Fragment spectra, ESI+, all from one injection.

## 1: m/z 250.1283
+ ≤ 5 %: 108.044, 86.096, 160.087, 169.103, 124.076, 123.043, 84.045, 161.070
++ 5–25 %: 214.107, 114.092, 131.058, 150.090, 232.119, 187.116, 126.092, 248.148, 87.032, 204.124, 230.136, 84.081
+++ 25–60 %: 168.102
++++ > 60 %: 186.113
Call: Likely formula C10H19NO6 ([M+H]+, ion C10H20NO6+). Likely class: Carboxylic acids and derivatives. (p = 0.96). tR 0.3 min.
Ranked candidates for C10H19NO6 [M+H]+: CC(C)C(NCC(=O)C(O)C(O)CO)C(=O)O (0.30); O=C(O)CCCCNCC1(O)OCC(O)C1O (0.08); other (0.62)
Peaks: 214.107: C10H16NO4+ (2 H2O lost); 204.124: C9H18NO4+ (CH2O2 lost); 186.113: C9H16NO3+ (CH2O2 + H2O lost); 168.102: C9H14NO2+ (CH6O4 lost); 150.090: C9H12NO+ (CH8O5 lost); 126.092: C7H12NO+ (C3H8O5 lost); 114.092: C6H12NO+ (C4H8O5 lost); 84.081: C5H10N+ (C5H10O6 lost)

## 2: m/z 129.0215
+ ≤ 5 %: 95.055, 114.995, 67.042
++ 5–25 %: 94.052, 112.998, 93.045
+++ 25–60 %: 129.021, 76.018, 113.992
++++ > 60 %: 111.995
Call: Likely formula C5H5ClN2 ([M+H]+, ion C5H6ClN2+). (p = 0.99). tR 0.4 min.
Ranked candidates for C5H5ClN2 [M+H]+: 2-Amino-5-chloropyridine, Nc1ccc(Cl)cn1 (0.27); 2-amino-4-chloropyridine, Nc1cc(Cl)ccn1 (0.12); other (0.61)
Peaks: 129.021: precursor; 111.995: C5H3ClN+ (NH3 lost); 93.045: C5H5N2+ (HCl lost)

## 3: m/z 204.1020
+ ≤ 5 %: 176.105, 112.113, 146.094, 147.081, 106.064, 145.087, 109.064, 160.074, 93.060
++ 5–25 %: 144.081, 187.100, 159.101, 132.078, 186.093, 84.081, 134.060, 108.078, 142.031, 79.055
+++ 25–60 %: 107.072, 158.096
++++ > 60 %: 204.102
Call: The ion is C12H14NO2+. (p = 0.99). tR 0.5 min.
Ranked candidates for C12H13NO2 [M+H]+: Cc1ccc(Cc2ccc(CO)o2)cn1 (in silico) (0.11); other (0.89)
Peaks: 204.102: precursor; 158.096: C11H12N+ (CH2O2 lost); 144.081: C10H10N+ (C2H4O2 lost); 134.060: C8H8NO+ (C4H6O lost); 109.064: C7H9O+ (C5H5NO lost); 107.072: C7H9N+•; 106.064: C7H8N+ (C5H6O2 lost); 84.081: C5H10N+ (C7H4O2 lost); 79.055: C6H7+ (C6H7NO2 lost)

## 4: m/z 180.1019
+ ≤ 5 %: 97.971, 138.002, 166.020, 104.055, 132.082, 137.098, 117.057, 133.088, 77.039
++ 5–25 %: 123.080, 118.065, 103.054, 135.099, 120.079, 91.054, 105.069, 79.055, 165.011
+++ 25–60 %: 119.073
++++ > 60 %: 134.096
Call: Likely formula C10H13NO2 ([M+H]+, ion C10H14NO2+). (p = 0.97). tR 0.6 min.
Ranked candidates for C10H13NO2 [M+H]+: N-Methylphenylalanine, CNC(Cc1ccccc1)C(=O)O (0.46); other (0.54)
Peaks: 134.096: C9H12N+ (CH2O2 lost); 119.073: C8H9N+•; 118.065: C8H8N+ (C2H6O2 lost); 105.069: C8H9+ (C2H5NO2 lost); 103.054: C8H7+ (C2H7NO2 lost); 91.054: C7H7+ (C3H7NO2 lost); 79.055: C6H7+ (C4H7NO2 lost)

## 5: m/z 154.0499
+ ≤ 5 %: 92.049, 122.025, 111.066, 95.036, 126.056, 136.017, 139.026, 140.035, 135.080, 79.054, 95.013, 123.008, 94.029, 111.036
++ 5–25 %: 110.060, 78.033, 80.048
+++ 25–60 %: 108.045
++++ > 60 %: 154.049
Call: Likely formula C7H7NO3 ([M+H]+, ion C7H8NO3+). Likely class: Pyridines and derivatives. (p = 0.97). tR 0.6 min.
Ranked candidates for C7H7NO3 [M+H]+: 1-Methyl-6-oxo-1,6-dihydropyridine-3-carboxylic acid, Cn1cc(C(=O)O)ccc1=O (0.18); other (0.82)
Peaks: 154.049: precursor; 140.035: C6H6NO3+ (CH2 lost); 110.060: C6H8NO+ (CO2 lost); 108.045: C6H6NO+ (CH2O2 lost); 95.013: C5H3O2+ (C2H5NO lost); 94.029: C5H4NO+ (C2H4O2 lost); 92.049: C6H6N+ (CH2O3 lost); 80.048: C5H6N+ (C2H2O3 lost); 79.054: C6H7+ (CHNO3 lost); 78.033: C5H4N+ (C2H4O3 lost)

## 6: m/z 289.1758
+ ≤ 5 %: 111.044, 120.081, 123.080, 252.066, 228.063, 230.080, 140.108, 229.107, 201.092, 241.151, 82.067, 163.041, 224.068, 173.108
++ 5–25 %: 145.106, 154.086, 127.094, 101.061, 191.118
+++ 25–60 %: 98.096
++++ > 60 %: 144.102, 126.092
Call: Likely formula C13H24N2O5 ([M+H]+, ion C13H25N2O5+). (p = 0.93). tR 0.6 min.
Peaks: 191.118: C11H15N2O+ (C2H10O4 lost); 154.086: C8H12NO2+ (C5H13NO3 lost); 144.102: C7H14NO2+ (C6H11NO3 lost); 126.092: C7H12NO+ (C6H13NO4 lost); 120.081: C8H10N+ (C5H15NO5 lost); 111.044: C6H7O2+ (C7H18N2O3 lost); 98.096: C6H12N+ (C7H13NO5 lost)

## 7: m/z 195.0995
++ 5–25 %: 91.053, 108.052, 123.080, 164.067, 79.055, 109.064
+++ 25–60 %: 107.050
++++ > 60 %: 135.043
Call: Likely formula C11H14O3 ([M+H]+, ion C11H15O3+). (p = 0.90). tR 1.2 min.
Peaks: 135.043: C8H7O2+ (C3H8O lost); 109.064: C7H9O+ (C4H6O2 lost); 91.053: C7H7+ (C4H8O3 lost)

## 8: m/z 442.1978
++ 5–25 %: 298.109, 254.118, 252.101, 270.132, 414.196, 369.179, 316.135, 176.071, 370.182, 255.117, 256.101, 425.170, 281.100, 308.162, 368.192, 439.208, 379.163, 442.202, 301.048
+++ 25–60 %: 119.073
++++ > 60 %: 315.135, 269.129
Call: Likely formula C23H27N3O6 ([M+H]+, ion C23H28N3O6+). Likely class: Carboxylic acids and derivatives. (p = 0.94). tR 3.0 min.
Ranked candidates for C23H27N3O6 [M+H]+: CC(C)C1NC(=O)C(N)Cc2ccc(O)c(c2)Oc2ccc(cc2)CC(C(=O)O)NC1=O (in silico) (0.17); other (0.83)
Peaks: 425.170: C23H25N2O6+ (NH3 lost); 379.163: C22H23N2O4+ (CH5NO2 lost); 369.179: C21H25N2O4+ (C2H3NO2 lost); 308.162: C20H22NO2+ (C3H6N2O4 lost); 298.109: C20H14N2O+•; 269.129: C16H17N2O2+ (C7H11NO4 lost); 255.117: C20H15+ (C3H13N3O6 lost); 254.118: C16H16NO2+ (C7H12N2O4 lost); 252.101: C16H14NO2+ (C7H14N2O4 lost); 176.071: C10H10NO2+; 119.073: C8H9N+•

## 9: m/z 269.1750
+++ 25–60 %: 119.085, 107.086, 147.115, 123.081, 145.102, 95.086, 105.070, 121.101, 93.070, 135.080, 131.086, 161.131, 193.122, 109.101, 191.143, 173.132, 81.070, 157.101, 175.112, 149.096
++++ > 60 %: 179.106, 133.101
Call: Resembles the [M+H-H2O]+ spectrum of Walleminone (C=C1CC(O)C(O)C(C)C(=O)CC2C1CC2(C)C, m/z 235.1693); the precursor differs by +H2O2. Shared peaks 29, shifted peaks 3. That gives C15H25O4+. Treat the relationship as a lead only. tR 3.2 min.
Peaks: 193.122: C12H17O2+ (C3H8O2 lost); 191.143: C13H19O+ (C2H6O3 lost); 179.106: C11H15O2+ (C4H10O2 lost); 175.112: C12H15O+ (C3H10O3 lost); 173.132: C13H17+ (C2H8O4 lost); 161.131: C12H17+ (C3H8O4 lost); 157.101: C12H13+ (C3H12O4 lost); 147.115: C11H15+ (C4H10O4 lost); 145.102: C11H13+ (C4H12O4 lost); 135.080: C9H11O+ (C6H14O3 lost); 133.101: C10H13+ (C5H12O4 lost); 131.086: C10H11+ (C5H14O4 lost); 121.101: C9H13+ (C6H12O4 lost); 119.085: C9H11+ (C6H14O4 lost); 109.101: C8H13+ (C7H12O4 lost); 107.086: C8H11+ (C7H14O4 lost); 105.070: C8H9+ (C7H16O4 lost); 95.086: C7H11+ (C8H14O4 lost); 93.070: C7H9+ (C8H16O4 lost); 81.070: C6H9+ (C9H16O4 lost)

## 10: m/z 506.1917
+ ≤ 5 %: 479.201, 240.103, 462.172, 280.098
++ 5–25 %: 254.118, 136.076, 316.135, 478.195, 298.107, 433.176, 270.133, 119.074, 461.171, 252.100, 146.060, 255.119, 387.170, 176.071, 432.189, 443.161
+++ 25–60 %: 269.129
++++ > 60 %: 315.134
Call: Likely formula C27H27N3O7 ([M+H]+, ion C27H28N3O7+). Likely class: Carboxylic acids and derivatives. (p = 0.99). tR 3.2 min.
Ranked candidates for C27H27N3O7 [M+H]+: NC1Cc2ccc(O)c(c2)Oc2ccc(cc2)CC(C(=O)O)NC(=O)C(Cc2ccc(O)cc2)NC1=O (in silico) (0.14); NC1Cc2ccc(cc2)Oc2cc(ccc2O)CC(C(=O)O)N=C(O)C(Cc2ccc(O)cc2)N=C1O (in silico) (0.03); other (0.83)
Peaks: 478.195: C26H28N3O6+ (CO lost); 461.171: C26H25N2O6+ (CH3NO lost); 443.161: C26H23N2O5+ (CH5NO2 lost); 433.176: C25H25N2O5+ (C2H3NO2 lost); 432.189: C25H26N3O4+ (C2H2O3 lost); 387.170: C24H23N2O3+ (C3H5NO4 lost); 315.134: C17H19N2O4+ (C10H9NO3 lost); 298.107: C17H16NO4+; 269.129: C16H17N2O2+; 254.118: C16H16NO2+; 252.100: C16H14NO2+; 176.071: C10H10NO2+; 146.060: C9H8NO+; 136.076: C8H10NO+

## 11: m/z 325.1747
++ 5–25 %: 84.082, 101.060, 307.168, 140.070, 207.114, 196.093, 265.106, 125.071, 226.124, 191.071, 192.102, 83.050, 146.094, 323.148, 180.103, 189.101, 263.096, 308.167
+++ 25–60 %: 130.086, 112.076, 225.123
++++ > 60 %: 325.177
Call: The ion is C16H25N2O5+. (p = 0.93). tR 3.2 min.
Peaks: 325.177: precursor; 265.106: C14H17O5+ (C2H8N2 lost); 225.123: C11H17N2O3+ (C5H8O2 lost); 192.102: C11H14NO2+ (C5H11NO3 lost); 191.071: C11H11O3+ (C5H14N2O2 lost); 189.101: C11H13N2O+ (C5H12O4 lost); 140.070: C7H10NO2+ (C9H15NO3 lost); 130.086: C6H12NO2+ (C10H13NO3 lost); 125.071: C6H9N2O+; 112.076: C6H10NO+; 101.060: C5H9O2+

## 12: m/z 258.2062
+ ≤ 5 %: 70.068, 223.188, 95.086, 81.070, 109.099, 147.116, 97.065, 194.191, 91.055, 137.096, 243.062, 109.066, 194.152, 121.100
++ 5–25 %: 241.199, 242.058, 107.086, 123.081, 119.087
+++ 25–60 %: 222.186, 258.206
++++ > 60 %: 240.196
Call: Likely formula C14H27NO3 ([M+H]+, ion C14H28NO3+). (p = 0.91). tR 3.5 min.
Ranked candidates for C14H27NO3 [M+H]+: CC1NC(CCCCCCCC(=O)O)CCC1O (0.12); other (0.88)
Peaks: 258.206: precursor; 240.196: C14H26NO2+ (H2O lost); 222.186: C14H24NO+ (2 H2O lost); 95.086: C7H11+ (C7H17NO3 lost)

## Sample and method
Species named by the depositors: Homo sapiens
Instrument: maXis
Method: C18 RP-UHPLC, positive polarity, Bruker maXis Impact
Extract: ethanol
Data set: CIAO C18-LC-MS/MS Positive Polarity
